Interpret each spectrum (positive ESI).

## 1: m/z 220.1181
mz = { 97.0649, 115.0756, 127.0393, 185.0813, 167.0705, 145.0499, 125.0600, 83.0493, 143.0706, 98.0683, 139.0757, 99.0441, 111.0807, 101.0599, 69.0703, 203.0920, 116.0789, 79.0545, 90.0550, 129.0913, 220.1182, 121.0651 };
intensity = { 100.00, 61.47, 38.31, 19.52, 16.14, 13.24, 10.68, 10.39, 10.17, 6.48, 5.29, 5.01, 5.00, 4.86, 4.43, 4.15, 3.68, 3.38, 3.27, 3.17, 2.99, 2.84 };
assignment = ["C6H9O+", "C6H11O2+", "C6H7O3+ (loss of C3H11NO2)", "C9H13O4+ (loss of H2O + NH3)", "C9H11O3+ (loss of 2 H2O + NH3)", "C6H9O4+ (loss of C3H9NO)", "C7H9O2+ (loss of C2H9NO3)", "C5H7O+", "C7H11O3+ (loss of C2H7NO2)", "", "C8H11O2+ (loss of CH7NO3)", "C5H7O2+", "C7H11O+", "C5H9O2+", "C5H9+", "C9H15O5+ (loss of NH3)", "", "", "", "", "precursor", ""]
Ion C9H18NO5+, likely [M+NH4]+ of C9H14O5; structure open. It comes off at 0.8 min.

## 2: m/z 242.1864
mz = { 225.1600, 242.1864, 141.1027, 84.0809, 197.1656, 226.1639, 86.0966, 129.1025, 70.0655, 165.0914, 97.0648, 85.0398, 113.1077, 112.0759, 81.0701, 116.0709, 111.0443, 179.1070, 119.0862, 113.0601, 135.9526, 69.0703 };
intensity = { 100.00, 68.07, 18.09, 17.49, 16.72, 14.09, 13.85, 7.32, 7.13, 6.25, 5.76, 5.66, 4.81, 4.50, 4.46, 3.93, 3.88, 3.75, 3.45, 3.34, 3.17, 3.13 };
assignment = ["C12H21N2O2+ (loss of NH3)", "precursor", "C7H13N2O+", "C5H10N+", "C11H21N2O+ (loss of CH3NO)", "", "C5H12N+", "C6H13N2O+", "C4H8N+", "", "C6H9O+", "C3H5N2O+", "C6H13N2+", "C6H10NO+", "C6H9+", "", "", "", "", "", "", ""]
Ion C12H24N3O2+, likely [M+H]+ of C12H23N3O2; structure open. It comes off at 0.8 min.
Structure candidates for C12H23N3O2 [M+H]+, most likely first: 3-(4-aminobutyl)-6-(2-methylpropyl)piperazine-2,5-dione, CC(C)CC1NC(=O)C(CCCCN)NC1=O 40%; 3-(4-aminobutyl)-6-[(2S)-butan-2-yl]piperazine-2,5-dione, CCC(C)C1NC(=O)C(CCCCN)NC1=O (in silico) 10%; none of these 50%

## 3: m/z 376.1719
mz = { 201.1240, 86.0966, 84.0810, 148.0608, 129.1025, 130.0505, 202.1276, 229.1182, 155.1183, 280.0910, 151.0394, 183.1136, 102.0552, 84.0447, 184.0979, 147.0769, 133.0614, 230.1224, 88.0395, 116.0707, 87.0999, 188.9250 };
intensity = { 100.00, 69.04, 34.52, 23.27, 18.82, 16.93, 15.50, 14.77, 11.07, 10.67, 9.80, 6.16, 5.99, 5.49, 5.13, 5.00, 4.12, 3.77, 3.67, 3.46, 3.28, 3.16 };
assignment = ["C9H17N2O3+", "C5H12N+", "C5H10N+", "C5H10NO4+", "C6H13N2O+", "C5H8NO3+", "", "C10H17N2O4+", "C8H15N2O+", "", "C8H7O3+", "C9H15N2O2+", "C4H8NO2+", "C4H6NO+", "C9H14NO3+", "C5H11N2O3+", "C4H9N2O3+", "", "", "", "", ""]
Ion C15H26N3O8+, likely [M+H]+ of C15H25N3O8; structure open. It comes off at 0.8 min.
Structure candidates for C15H25N3O8 [M+H]+, most likely first: Asp-Ile-Glu, CCC(C)C(NC(=O)C(N)CC(=O)O)C(=O)NC(CCC(=O)O)C(=O)O 7%; Asp-Leu-Glu, CC(C)CC(NC(=O)C(N)CC(=O)O)C(=O)NC(CCC(=O)O)C(=O)O 5%; none of these 88%

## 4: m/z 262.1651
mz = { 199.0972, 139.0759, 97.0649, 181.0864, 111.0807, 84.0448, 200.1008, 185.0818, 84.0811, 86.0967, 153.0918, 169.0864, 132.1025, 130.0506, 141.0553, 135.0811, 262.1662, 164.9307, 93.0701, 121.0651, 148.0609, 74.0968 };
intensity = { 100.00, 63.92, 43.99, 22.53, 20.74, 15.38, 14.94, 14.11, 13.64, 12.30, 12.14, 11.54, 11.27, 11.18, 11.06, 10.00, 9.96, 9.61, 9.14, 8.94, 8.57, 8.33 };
assignment = ["C10H15O4+ (loss of C2H9NO)", "C8H11O2+", "C6H9O+", "C10H13O3+ (loss of C2H11NO2)", "C7H11O+", "", "", "C9H13O4+ (loss of C3H11NO)", "", "", "C9H13O2+", "C9H13O3+ (loss of C3H11NO2)", "", "", "C7H9O3+", "C9H11O+", "precursor", "", "C7H9+", "C8H9O+", "", ""]
Ion C12H24NO5+, likely [M+NH4]+ of C12H20O5; structure open. It comes off at 0.8 min.

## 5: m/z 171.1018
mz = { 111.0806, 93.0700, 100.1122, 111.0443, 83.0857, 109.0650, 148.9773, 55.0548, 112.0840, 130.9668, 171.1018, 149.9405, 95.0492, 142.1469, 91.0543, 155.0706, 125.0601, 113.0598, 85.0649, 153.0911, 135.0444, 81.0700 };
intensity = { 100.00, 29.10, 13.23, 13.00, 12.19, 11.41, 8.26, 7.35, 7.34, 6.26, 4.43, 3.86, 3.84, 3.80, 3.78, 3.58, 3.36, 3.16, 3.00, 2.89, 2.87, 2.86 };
assignment = ["C7H11O+ (loss of C2H4O2)", "C7H9+ (loss of C2H6O3)", "", "C6H7O2+ (loss of C3H8O)", "C6H11+ (loss of C3H4O3)", "C7H9O+ (loss of C2H6O2)", "", "C4H7+", "", "", "precursor", "", "", "", "", "", "", "", "", "", "", ""]
The ion is C9H15O3+. It comes off at 0.9 min.

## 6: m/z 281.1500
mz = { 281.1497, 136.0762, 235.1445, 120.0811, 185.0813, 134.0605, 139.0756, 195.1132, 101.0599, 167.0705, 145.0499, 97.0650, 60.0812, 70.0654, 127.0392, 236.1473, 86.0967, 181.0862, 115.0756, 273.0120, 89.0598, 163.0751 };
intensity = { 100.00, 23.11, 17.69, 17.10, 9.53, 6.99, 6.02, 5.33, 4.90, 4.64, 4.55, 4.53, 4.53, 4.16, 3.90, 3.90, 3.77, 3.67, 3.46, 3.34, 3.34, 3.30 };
assignment = ["precursor", "C8H10NO+", "C13H19N2O2+ (loss of CH2O2)", "C8H10N+", "C9H13O4+ (loss of C5H8N2)", "C8H8NO+", "C8H11O2+", "C10H15N2O2+ (loss of C4H6O2)", "C5H9O2+", "C9H11O3+", "C6H9O4+", "C6H9O+", "C3H10N+", "C4H8N+", "C6H7O3+", "", "C5H12N+", "C10H13O3+", "C6H11O2+", "", "", "C10H11O2+"]
Ion C14H21N2O4+, likely [M+H]+ of C14H20N2O4; structure open. It comes off at 0.9 min.

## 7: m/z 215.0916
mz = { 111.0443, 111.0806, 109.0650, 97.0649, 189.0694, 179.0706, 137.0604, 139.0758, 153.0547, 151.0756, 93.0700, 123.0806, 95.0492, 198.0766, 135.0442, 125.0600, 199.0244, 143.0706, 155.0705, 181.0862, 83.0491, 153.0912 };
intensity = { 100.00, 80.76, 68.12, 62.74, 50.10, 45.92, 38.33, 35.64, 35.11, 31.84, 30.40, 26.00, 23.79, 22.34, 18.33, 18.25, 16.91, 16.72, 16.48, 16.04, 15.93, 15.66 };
assignment = ["C6H7O2+", "C7H11O+", "C7H9O+", "C6H9O+", "", "C10H11O3+ (loss of 2 H2O)", "C8H9O2+ (loss of C2H6O3)", "C8H11O2+ (loss of C2H4O3)", "C8H9O3+ (loss of C2H6O2)", "C9H11O2+ (loss of CH2O2 + H2O)", "C7H9+", "", "C6H7O+", "", "C8H7O2+ (loss of C2H8O3)", "C7H9O2+ (loss of C3H6O3)", "", "C7H11O3+ (loss of C3H4O2)", "C8H11O3+ (loss of C2H4O2)", "", "C5H7O+", "C9H13O2+ (loss of CH2O3)"]
The ion is C10H15O5+. It comes off at 0.9 min.

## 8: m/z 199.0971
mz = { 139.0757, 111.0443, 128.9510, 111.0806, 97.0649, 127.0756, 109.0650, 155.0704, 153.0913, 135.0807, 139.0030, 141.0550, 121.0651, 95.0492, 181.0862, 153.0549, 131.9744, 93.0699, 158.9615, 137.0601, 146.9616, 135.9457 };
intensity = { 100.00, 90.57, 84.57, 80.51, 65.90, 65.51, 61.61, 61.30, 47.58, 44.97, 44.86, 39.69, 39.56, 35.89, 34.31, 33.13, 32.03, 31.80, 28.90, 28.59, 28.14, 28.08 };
assignment = ["C8H11O2+ (loss of C2H4O2)", "C6H7O2+ (loss of C4H8O2)", "", "C7H11O+ (loss of C3H4O3)", "C6H9O+", "C7H11O2+ (loss of C3H4O2)", "C7H9O+ (loss of C3H6O3)", "C8H11O3+ (loss of C2H4O)", "C9H13O2+ (loss of CH2O2)", "C9H11O+ (loss of CH2O2 + H2O)", "", "C7H9O3+ (loss of C3H6O)", "C8H9O+ (loss of C2H6O3)", "C6H7O+", "C10H13O3+ (loss of H2O)", "C8H9O3+ (loss of C2H6O)", "", "C7H9+", "", "C8H9O2+ (loss of C2H6O2)", "", ""]
The ion is C10H15O4+. It comes off at 0.9 min.

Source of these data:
Sample origin: Mus musculus
Acquired on: Q Exactive
Treatment: mono-colonized with Prevotella copri
Material: feces
Study: Mono-Colonized GF Reporter Mice
